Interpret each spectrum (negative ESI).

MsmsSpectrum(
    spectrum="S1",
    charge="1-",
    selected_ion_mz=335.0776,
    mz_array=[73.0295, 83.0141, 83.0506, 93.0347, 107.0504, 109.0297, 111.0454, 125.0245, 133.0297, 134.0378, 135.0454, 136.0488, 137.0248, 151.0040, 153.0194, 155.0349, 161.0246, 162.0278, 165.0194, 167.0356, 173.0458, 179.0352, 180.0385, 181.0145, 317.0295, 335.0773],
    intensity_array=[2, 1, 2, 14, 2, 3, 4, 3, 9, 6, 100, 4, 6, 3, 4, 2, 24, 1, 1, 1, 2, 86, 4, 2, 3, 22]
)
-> Likely formula C16H16O8 ([M-H]-, ion C16H15O8-). Likely class: Cinnamic acids and derivatives. Collision energy 27.5.
Annotated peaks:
  335.0773 precursor
  179.0352 C9H7O4-
  161.0246 C9H5O3-
  153.0194 C7H5O4-
  137.0248 C7H5O3-
  135.0454 C8H7O2-
  133.0297 C8H5O2-
  93.0347 C6H5O-
Possible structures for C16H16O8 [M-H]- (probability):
  Dattelic acid, O=C(C=Cc1ccc(O)c(O)c1)OC1CC(C(=O)O)=CC(O)C1O 30%
  O=C(C=Cc1ccc(O)c(O)c1)OC12CC(O)C(O)C(C1)OC2=O 10%
  3-Caffeoylquinic acid lactone, O=C(C=Cc1ccc(O)c(O)c1)OC1CC2(O)CC(OC2=O)C1O 5%
  4-o-caffeoylshikimic acid, O=C(C=Cc1ccc(O)c(O)c1)OC1C(O)C=C(C(=O)O)CC1O 5%
  O=C(C=Cc1ccc(O)c(O)c1)OC1CC2(O)CC(O)C1OC2=O 4%
  not listed 46%

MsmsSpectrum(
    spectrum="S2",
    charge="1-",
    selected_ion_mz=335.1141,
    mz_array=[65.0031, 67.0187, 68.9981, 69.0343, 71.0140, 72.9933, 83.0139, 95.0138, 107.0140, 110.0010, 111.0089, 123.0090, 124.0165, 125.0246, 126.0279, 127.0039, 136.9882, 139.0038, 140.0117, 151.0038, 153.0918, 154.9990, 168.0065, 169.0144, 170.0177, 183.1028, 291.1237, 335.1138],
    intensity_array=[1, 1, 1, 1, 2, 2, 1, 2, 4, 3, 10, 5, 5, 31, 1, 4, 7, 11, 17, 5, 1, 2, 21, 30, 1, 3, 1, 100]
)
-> Likely formula C17H20O7 ([M-H]-, ion C17H19O7-). Likely class: Benzene and substituted derivatives. Collision energy 27.5.
Annotated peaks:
  335.1138 precursor
  183.1028 C10H15O3-
  169.0144 C7H5O5-
  168.0065 C7H4O5-•
  140.0117 C6H4O4-•
  127.0039 C5H3O4-
  125.0246 C6H5O3-
  124.0165 C6H4O3-•
  111.0089 C5H3O3-
  95.0138 C5H3O2-
  83.0139 C4H3O2-
  72.9933 C2HO3-
  71.0140 C3H3O2-
Possible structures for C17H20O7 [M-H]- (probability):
  Paeoniflorone, CC1CC(=O)C2CC1(O)C2(C)COC(=O)c1cc(O)c(O)c(O)c1 20%
  not listed 80%

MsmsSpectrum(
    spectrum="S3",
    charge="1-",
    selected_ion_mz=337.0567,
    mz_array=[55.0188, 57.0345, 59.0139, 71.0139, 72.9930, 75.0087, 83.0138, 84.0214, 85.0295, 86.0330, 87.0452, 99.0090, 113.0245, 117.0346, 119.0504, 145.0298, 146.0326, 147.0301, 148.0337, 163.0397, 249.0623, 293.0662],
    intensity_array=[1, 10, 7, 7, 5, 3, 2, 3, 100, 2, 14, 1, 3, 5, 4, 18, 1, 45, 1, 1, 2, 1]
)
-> Likely formula C15H14O9 ([M-H]-, ion C15H13O9-). Collision energy 27.5.
Annotated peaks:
  147.0301 C5H7O5-
  145.0298 C9H5O2-
  119.0504 C8H7O-
  117.0346 C8H5O-
  87.0452 C4H7O2-
  85.0295 C4H5O2-
  72.9930 C2HO3-
  71.0139 C3H3O2-
  59.0139 C2H3O2-
  57.0345 C3H5O-
Possible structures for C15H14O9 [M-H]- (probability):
  O=C(C=Cc1ccc(O)cc1)OC(C(=O)O)C1OC(=O)C(O)C1O (in silico) 7%
  O=C(O)CC(C(=O)O)C(OC(=O)C=Cc1ccc(O)cc1)C(=O)O 4%
  O=C(O)CC(CC(=O)O)(OC(=O)C=Cc1ccc(O)cc1)C(=O)O (in silico) 4%
  not listed 85%

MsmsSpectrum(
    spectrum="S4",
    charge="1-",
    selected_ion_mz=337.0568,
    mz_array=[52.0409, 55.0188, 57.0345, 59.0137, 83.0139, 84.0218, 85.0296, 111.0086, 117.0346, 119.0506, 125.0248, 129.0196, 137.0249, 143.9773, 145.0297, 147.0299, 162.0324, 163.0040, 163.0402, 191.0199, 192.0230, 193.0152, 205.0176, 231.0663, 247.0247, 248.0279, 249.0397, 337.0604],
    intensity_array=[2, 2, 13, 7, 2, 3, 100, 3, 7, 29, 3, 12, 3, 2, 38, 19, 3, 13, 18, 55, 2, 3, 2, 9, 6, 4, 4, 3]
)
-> Composition C15H13O9-; not identified further. Collision energy 27.5.
Annotated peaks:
  337.0604 precursor
  247.0247 C12H7O6- (C3H6O3 lost)
  231.0663 C13H11O4-
  191.0199 C6H7O7-
  163.0402 C9H7O3-
  147.0299 C5H7O5-
  145.0297 C9H5O2-
  129.0196 C5H5O4-
  119.0506 C8H7O-
  117.0346 C8H5O-
  85.0296 C4H5O2-
  59.0137 C2H3O2-
  57.0345 C3H5O-

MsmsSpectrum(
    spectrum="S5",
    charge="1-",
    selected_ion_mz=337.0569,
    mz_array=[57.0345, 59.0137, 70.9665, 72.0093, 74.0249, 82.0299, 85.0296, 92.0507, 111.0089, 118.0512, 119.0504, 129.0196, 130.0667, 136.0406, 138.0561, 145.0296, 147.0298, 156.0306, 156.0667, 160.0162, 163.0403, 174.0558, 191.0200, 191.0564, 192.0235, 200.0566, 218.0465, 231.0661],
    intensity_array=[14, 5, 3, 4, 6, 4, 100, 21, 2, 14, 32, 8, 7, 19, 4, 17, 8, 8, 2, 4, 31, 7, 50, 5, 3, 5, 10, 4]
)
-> Likely formula C15H14O9 ([M-H]-, ion C15H13O9-). Collision energy 27.5.
Annotated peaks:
  191.0200 C6H7O7-
  163.0403 C9H7O3-
  147.0298 C5H7O5-
  145.0296 C9H5O2-
  129.0196 C5H5O4-
  119.0504 C8H7O-
  85.0296 C4H5O2-
  59.0137 C2H3O2-
  57.0345 C3H5O-
Possible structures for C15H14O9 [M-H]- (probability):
  O=C(C=Cc1ccc(O)cc1)OC(C(=O)O)C1OC(=O)C(O)C1O (in silico) 7%
  O=C(O)CC(C(=O)O)C(OC(=O)C=Cc1ccc(O)cc1)C(=O)O 4%
  O=C(O)CC(CC(=O)O)(OC(=O)C=Cc1ccc(O)cc1)C(=O)O (in silico) 4%
  not listed 85%

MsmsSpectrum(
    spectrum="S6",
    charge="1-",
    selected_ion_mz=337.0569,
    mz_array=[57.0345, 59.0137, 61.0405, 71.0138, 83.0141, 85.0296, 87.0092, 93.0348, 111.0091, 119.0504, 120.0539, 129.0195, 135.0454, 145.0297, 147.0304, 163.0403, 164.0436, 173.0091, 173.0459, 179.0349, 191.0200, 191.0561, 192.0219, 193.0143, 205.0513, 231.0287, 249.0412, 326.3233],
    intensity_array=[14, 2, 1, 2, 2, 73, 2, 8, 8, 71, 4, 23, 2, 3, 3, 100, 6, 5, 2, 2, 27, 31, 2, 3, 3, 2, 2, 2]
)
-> Likely formula C15H14O9 ([M-H]-, ion C15H13O9-). Collision energy 27.5.
Annotated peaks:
  191.0200 C6H7O7-
  173.0091 C6H5O6-
  163.0403 C9H7O3-
  129.0195 C5H5O4-
  119.0504 C8H7O-
  111.0091 C5H3O3-
  93.0348 C6H5O-
  85.0296 C4H5O2-
  57.0345 C3H5O-
Possible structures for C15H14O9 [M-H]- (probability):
  O=C(C=Cc1ccc(O)cc1)OC(C(=O)O)C1OC(=O)C(O)C1O (in silico) 7%
  O=C(O)CC(C(=O)O)C(OC(=O)C=Cc1ccc(O)cc1)C(=O)O 4%
  O=C(O)CC(CC(=O)O)(OC(=O)C=Cc1ccc(O)cc1)C(=O)O (in silico) 4%
  not listed 85%

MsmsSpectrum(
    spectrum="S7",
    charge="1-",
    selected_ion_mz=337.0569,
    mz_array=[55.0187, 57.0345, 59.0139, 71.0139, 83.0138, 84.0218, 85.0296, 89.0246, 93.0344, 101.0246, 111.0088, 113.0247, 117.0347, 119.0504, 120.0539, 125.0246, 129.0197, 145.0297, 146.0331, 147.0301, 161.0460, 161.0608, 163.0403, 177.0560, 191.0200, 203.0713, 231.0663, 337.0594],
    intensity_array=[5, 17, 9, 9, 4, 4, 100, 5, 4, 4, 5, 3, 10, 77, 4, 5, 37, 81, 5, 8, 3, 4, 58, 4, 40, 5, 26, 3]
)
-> Composition C15H13O9-; not identified further. Collision energy 27.5.
Annotated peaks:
  337.0594 precursor
  231.0663 C13H11O4-
  203.0713 C12H11O3-
  191.0200 C6H7O7-
  163.0403 C9H7O3-
  147.0301 C5H7O5-
  145.0297 C9H5O2-
  129.0197 C5H5O4-
  125.0246 C6H5O3-
  119.0504 C8H7O-
  117.0347 C8H5O-
  111.0088 C5H3O3-
  93.0344 C6H5O-
  89.0246 C3H5O3-
  85.0296 C4H5O2-
  83.0138 C4H3O2-
  71.0139 C3H3O2-
  59.0139 C2H3O2-
  57.0345 C3H5O-
  55.0187 C3H3O-

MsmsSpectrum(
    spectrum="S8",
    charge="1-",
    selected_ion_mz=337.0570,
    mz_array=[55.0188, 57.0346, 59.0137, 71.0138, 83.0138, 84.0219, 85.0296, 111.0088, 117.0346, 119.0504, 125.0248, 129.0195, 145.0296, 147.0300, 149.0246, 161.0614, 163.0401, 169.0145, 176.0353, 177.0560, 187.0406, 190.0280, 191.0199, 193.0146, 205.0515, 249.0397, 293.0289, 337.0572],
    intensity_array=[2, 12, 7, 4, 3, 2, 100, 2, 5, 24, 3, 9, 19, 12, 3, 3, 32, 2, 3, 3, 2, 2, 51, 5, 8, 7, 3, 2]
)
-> Likely formula C15H14O9 ([M-H]-, ion C15H13O9-). Collision energy 27.5.
Annotated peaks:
  337.0572 precursor
  205.0515 C11H9O4-
  193.0146 C9H5O5-
  191.0199 C6H7O7-
  163.0401 C9H7O3-
  147.0300 C5H7O5-
  145.0296 C9H5O2-
  129.0195 C5H5O4-
  119.0504 C8H7O-
  117.0346 C8H5O-
  85.0296 C4H5O2-
  71.0138 C3H3O2-
  59.0137 C2H3O2-
  57.0346 C3H5O-
Possible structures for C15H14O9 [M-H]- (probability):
  O=C(C=Cc1ccc(O)cc1)OC(C(=O)O)C1OC(=O)C(O)C1O (in silico) 7%
  O=C(O)CC(C(=O)O)C(OC(=O)C=Cc1ccc(O)cc1)C(=O)O 4%
  O=C(O)CC(CC(=O)O)(OC(=O)C=Cc1ccc(O)cc1)C(=O)O (in silico) 4%
  not listed 85%

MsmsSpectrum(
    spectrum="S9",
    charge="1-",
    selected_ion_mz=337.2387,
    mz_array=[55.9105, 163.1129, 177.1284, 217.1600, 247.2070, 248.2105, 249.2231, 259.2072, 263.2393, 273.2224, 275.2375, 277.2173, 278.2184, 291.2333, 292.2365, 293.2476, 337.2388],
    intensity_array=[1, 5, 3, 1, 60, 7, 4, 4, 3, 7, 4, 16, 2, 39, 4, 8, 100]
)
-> Composition C20H33O4-; not identified further. Collision energy 27.5.
Annotated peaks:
  337.2388 precursor
  291.2333 C19H31O2- (CH2O2 lost)
  277.2173 C18H29O2- (C2H4O2 lost)
  275.2375 C19H31O- (CH2O3 lost)
  273.2224 C19H29O- (CH2O2 + H2O lost)
  263.2393 C18H31O- (C2H2O3 lost)
  259.2072 C18H27O- (C2H6O3 lost)
  249.2231 C17H29O- (C3H4O3 lost)
  247.2070 C17H27O- (C3H6O3 lost)
  177.1284 C12H17O-
  163.1129 C11H15O-

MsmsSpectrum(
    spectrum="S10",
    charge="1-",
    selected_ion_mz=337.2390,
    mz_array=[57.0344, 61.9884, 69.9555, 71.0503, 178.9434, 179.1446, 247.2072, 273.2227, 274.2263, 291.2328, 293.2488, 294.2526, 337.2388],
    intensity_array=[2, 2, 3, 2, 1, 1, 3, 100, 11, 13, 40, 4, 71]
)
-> Composition C20H33O4-; not identified further. Collision energy 27.5.
Annotated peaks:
  337.2388 precursor
  293.2488 C19H33O2- (CO2 lost)
  291.2328 C19H31O2- (CH2O2 lost)
  273.2227 C19H29O- (CH2O2 + H2O lost)

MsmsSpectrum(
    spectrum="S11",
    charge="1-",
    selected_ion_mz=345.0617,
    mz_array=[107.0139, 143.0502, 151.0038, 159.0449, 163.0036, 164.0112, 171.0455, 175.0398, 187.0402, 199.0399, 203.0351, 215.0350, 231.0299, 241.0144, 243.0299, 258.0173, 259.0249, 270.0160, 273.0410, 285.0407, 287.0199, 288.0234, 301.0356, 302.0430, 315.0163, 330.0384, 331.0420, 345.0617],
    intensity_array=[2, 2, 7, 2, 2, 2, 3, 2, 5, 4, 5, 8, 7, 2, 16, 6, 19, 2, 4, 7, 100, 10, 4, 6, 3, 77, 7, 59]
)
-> Composition C17H13O8-; not identified further. Likely class: Flavonoids. Collision energy 27.5.
Annotated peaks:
  345.0617 precursor
  330.0384 C16H10O8-•
  285.0407 C15H9O6- (C2H4O2 lost)
  273.0410 C14H9O6- (C3H4O2 lost)
  259.0249 C13H7O6- (C4H6O2 lost)
  243.0299 C13H7O5-
  231.0299 C12H7O5-
  215.0350 C12H7O4-
  203.0351 C11H7O4-
  199.0399 C12H7O3-
  187.0402 C11H7O3-

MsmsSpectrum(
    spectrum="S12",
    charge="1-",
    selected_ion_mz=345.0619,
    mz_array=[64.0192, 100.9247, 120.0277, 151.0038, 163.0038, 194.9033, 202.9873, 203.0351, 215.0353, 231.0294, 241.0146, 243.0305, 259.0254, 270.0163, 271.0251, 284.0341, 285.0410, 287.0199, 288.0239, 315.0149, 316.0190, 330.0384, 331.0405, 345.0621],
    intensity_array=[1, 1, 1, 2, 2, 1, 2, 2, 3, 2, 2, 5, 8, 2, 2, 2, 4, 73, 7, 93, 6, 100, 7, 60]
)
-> Composition C17H13O8-; not identified further. Likely class: Flavonoids. Collision energy 27.5.
Annotated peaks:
  345.0621 precursor
  330.0384 C16H10O8-•
  259.0254 C13H7O6- (C4H6O2 lost)
  243.0305 C13H7O5-

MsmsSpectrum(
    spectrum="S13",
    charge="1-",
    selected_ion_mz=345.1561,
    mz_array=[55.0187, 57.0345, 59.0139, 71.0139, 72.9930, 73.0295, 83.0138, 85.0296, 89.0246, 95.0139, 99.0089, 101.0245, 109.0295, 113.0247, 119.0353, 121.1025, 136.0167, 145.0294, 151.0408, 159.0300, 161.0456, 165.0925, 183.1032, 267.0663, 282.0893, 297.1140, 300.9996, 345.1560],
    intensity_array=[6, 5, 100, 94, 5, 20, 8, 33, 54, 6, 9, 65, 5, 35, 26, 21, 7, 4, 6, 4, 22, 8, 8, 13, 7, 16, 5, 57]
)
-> Likely formula C16H26O8 ([M-H]-, ion C16H25O8-). Collision energy 27.5.
Annotated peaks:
  345.1560 precursor
  183.1032 C10H15O3-
  165.0925 C10H13O2-
  161.0456 C6H9O5-
  159.0300 C6H7O5-
  151.0408 C8H7O3-
  145.0294 C9H5O2-
  121.1025 C9H13-
  119.0353 C4H7O4-
  113.0247 C5H5O3-
  109.0295 C6H5O2-
  101.0245 C4H5O3-
  99.0089 C4H3O3-
  95.0139 C5H3O2-
  89.0246 C3H5O3-
  85.0296 C4H5O2-
  83.0138 C4H3O2-
  73.0295 C3H5O2-
  72.9930 C2HO3-
  71.0139 C3H3O2-
  59.0139 C2H3O2-
  57.0345 C3H5O-
  55.0187 C3H3O-

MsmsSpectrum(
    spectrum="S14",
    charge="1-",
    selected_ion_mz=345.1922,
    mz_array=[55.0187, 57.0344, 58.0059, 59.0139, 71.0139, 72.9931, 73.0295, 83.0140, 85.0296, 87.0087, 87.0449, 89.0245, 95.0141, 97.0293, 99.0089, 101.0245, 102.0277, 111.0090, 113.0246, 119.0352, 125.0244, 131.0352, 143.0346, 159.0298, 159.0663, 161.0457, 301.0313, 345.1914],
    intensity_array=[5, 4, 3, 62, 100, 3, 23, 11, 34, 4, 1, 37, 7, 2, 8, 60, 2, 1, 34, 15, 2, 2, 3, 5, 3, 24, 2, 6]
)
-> Likely formula C17H30O7 ([M-H]-, ion C17H29O7-). Collision energy 27.5.
Annotated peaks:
  345.1914 precursor
  161.0457 C6H9O5-
  159.0298 C6H7O5-
  119.0352 C4H7O4-
  113.0246 C5H5O3-
  101.0245 C4H5O3-
  99.0089 C4H3O3-
  95.0141 C5H3O2-
  89.0245 C3H5O3-
  87.0087 C3H3O3-
  85.0296 C4H5O2-
  83.0140 C4H3O2-
  73.0295 C3H5O2-
  71.0139 C3H3O2-
  59.0139 C2H3O2-
  57.0344 C3H5O-
  55.0187 C3H3O-

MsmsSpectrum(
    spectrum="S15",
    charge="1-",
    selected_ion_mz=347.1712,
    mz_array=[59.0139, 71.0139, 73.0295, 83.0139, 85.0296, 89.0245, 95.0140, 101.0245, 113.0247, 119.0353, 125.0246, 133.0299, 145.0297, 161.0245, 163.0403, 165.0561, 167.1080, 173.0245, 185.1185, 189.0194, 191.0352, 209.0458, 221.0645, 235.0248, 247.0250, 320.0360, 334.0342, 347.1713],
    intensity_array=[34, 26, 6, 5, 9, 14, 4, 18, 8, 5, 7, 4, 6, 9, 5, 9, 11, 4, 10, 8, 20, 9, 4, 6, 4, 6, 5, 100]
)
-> Likely formula C16H28O8 ([M-H]-, ion C16H27O8-). Collision energy 27.5.
Annotated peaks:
  347.1713 precursor
  185.1185 C10H17O3-
  167.1080 C10H15O2-
  165.0561 C9H9O3-
  163.0403 C9H7O3-
  161.0245 C9H5O3-
  145.0297 C9H5O2-
  133.0299 C8H5O2-
  125.0246 C6H5O3-
  119.0353 C4H7O4-
  113.0247 C5H5O3-
  101.0245 C4H5O3-
  95.0140 C5H3O2-
  89.0245 C3H5O3-
  85.0296 C4H5O2-
  83.0139 C4H3O2-
  73.0295 C3H5O2-
  71.0139 C3H3O2-
  59.0139 C2H3O2-

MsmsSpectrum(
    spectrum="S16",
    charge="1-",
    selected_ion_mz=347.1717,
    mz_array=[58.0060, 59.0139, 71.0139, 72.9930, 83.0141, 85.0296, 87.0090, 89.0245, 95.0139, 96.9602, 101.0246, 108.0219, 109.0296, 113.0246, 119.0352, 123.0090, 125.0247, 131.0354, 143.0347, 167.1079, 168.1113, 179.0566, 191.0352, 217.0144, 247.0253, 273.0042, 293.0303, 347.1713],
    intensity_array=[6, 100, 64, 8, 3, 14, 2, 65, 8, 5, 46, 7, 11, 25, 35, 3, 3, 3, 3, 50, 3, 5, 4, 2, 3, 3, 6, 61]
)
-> Likely formula C16H28O8 ([M-H]-, ion C16H27O8-). Collision energy 27.5.
Annotated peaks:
  347.1713 precursor
  179.0566 C6H11O6-
  167.1079 C10H15O2-
  119.0352 C4H7O4-
  113.0246 C5H5O3-
  109.0296 C6H5O2-
  101.0246 C4H5O3-
  95.0139 C5H3O2-
  89.0245 C3H5O3-
  85.0296 C4H5O2-
  72.9930 C2HO3-
  71.0139 C3H3O2-
  59.0139 C2H3O2-

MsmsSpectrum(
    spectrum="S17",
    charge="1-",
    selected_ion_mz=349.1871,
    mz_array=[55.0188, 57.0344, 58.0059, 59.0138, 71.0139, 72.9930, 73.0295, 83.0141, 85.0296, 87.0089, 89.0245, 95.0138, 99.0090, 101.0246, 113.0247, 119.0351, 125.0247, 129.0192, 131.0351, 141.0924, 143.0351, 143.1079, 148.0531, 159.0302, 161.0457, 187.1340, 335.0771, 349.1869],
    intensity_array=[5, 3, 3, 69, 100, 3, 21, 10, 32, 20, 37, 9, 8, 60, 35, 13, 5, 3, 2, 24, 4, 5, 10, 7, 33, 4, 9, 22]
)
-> Composition C16H29O8-; not identified further. Collision energy 27.5.
Annotated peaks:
  349.1869 precursor
  161.0457 C6H9O5-
  159.0302 C6H7O5-
  143.1079 C8H15O2-
  141.0924 C8H13O2-
  125.0247 C6H5O3-
  119.0351 C4H7O4-
  113.0247 C5H5O3-
  101.0246 C4H5O3-
  99.0090 C4H3O3-
  95.0138 C5H3O2-
  89.0245 C3H5O3-
  87.0089 C3H3O3-
  85.0296 C4H5O2-
  83.0141 C4H3O2-
  73.0295 C3H5O2-
  71.0139 C3H3O2-
  59.0138 C2H3O2-
  55.0188 C3H3O-

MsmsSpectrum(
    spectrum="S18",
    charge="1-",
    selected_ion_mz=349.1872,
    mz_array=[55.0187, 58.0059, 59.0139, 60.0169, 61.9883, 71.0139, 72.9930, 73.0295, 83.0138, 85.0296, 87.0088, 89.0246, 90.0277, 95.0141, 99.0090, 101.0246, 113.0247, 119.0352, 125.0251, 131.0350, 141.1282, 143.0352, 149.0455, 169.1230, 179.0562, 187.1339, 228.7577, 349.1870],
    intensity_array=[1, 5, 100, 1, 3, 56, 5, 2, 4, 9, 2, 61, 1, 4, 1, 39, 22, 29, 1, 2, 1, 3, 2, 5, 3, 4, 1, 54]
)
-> Composition C16H29O8-; not identified further. Collision energy 27.5.
Annotated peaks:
  349.1870 precursor
  169.1230 C10H17O2-
  119.0352 C4H7O4-
  113.0247 C5H5O3-
  101.0246 C4H5O3-
  95.0141 C5H3O2-
  89.0246 C3H5O3-
  85.0296 C4H5O2-
  72.9930 C2HO3-
  71.0139 C3H3O2-
  59.0139 C2H3O2-

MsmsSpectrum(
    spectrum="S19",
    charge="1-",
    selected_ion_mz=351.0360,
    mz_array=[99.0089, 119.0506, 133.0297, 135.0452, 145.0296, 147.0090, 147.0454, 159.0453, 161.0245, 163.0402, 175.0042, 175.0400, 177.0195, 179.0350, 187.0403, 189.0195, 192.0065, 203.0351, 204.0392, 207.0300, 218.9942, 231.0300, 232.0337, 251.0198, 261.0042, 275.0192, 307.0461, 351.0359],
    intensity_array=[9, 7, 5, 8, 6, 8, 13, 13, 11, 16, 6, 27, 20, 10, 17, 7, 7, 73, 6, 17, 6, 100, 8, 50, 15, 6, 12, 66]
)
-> Likely formula C15H12O10 ([M-H]-, ion C15H11O10-). Collision energy 27.5.
Annotated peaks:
  351.0359 precursor
  307.0461 C14H11O8- (CO2 lost)
  275.0192 C13H7O7- (C2H4O3 lost)
  251.0198 C11H7O7-
  231.0300 C12H7O5-
  207.0300 C10H7O5-
  203.0351 C11H7O4-
  187.0403 C11H7O3-
  179.0350 C9H7O4-
  177.0195 C9H5O4-
  175.0400 C10H7O3-
  163.0402 C9H7O3-
  161.0245 C9H5O3-
  159.0453 C10H7O2-
  147.0454 C9H7O2-
  145.0296 C9H5O2-
  135.0452 C8H7O2-
  133.0297 C8H5O2-
  119.0506 C8H7O-
  99.0089 C4H3O3-

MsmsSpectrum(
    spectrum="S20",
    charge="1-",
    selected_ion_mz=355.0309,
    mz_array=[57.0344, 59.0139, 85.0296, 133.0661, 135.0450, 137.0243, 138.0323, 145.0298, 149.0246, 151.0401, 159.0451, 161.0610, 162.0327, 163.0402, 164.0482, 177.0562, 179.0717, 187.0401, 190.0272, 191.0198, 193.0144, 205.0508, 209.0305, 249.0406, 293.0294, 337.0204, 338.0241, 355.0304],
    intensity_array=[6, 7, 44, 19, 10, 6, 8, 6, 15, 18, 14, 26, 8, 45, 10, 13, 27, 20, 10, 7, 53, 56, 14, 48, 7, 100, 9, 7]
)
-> [M-H]-, C14H12O11, O=C(O)CC(C(=O)O)C1c2c(cc(O)c(O)c2O)C(=O)OC1C(=O)O, Chebulic acid [level 2]. Class: Benzenoids / Benzene and substituted derivatives. Collision energy 27.5.
Annotated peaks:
  355.0304 precursor
  337.0204 C14H9O10- (H2O lost)
  249.0406 C12H9O6-
  205.0508 C11H9O4-
  193.0144 C9H5O5-
  190.0272 C10H6O4-•
  187.0401 C11H7O3-
  177.0562 C10H9O3-
  163.0402 C9H7O3-
  161.0610 C10H9O2-
  159.0451 C10H7O2-
  151.0401 C8H7O3-
  149.0246 C8H5O3-
  145.0298 C9H5O2-
  137.0243 C7H5O3-
  135.0450 C8H7O2-

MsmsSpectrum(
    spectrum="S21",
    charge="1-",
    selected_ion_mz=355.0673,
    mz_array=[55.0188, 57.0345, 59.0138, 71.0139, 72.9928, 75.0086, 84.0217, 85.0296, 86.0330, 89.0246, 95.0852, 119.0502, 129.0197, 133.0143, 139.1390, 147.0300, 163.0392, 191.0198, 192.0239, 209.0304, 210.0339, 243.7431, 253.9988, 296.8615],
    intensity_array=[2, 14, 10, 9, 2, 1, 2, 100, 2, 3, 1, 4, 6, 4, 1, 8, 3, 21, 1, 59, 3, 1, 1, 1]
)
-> Tentative: Coumaroyl + C6H9O8 (C15H16O10, [M-H]-), c1cc(C=CC(=O)OC(C(=O)O)C(O)C(O)C(O)C(=O)O)ccc1O, or a close isomer. (Organic oxygen compounds / Organooxygen compounds). Collision energy 27.5.
Annotated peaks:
  209.0304 C6H9O8-
  191.0198 C6H7O7-
  147.0300 C5H7O5-
  89.0246 C3H5O3-
  85.0296 C4H5O2-
  75.0086 C2H3O3-
  71.0139 C3H3O2-
  59.0138 C2H3O2-

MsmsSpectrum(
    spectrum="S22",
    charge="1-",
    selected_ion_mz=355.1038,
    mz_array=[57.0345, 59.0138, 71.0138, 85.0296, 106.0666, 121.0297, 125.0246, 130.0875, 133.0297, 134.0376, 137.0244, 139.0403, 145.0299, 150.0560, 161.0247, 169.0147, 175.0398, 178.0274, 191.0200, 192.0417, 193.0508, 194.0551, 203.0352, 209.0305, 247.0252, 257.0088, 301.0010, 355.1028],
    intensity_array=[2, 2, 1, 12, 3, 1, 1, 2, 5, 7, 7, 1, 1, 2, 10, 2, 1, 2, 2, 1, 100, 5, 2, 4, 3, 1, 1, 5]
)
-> Level 3: C16H20O9 | [M-H]- | Feruloyl Hexoside or isomer | COc1cc(C=CC(=O)OC2OC(CO)C(O)C(O)C2O)ccc1O Alternative with the same formula: 3-[4-methoxy-2-[(2S,3R,4S,5S,6R)-3,4,5-trihydroxy-6-(hydroxymethyl)oxan-2-yl]oxyphenyl]prop-2-enoic acid (COc1ccc(C=CC(=O)O)c(OC2OC(CO)C(O)C(O)C2O)c1). Compound class: Phenylpropanoids and polyketides / Cinnamic acids and derivatives. Collision energy 27.5.
Annotated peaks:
  355.1028 precursor
  209.0305 C6H9O8-
  193.0508 C10H9O4-
  191.0200 C6H7O7-
  85.0296 C4H5O2-

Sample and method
Source given for the study: Persicaria chinensis
Acquired on: Q Exactive
Title: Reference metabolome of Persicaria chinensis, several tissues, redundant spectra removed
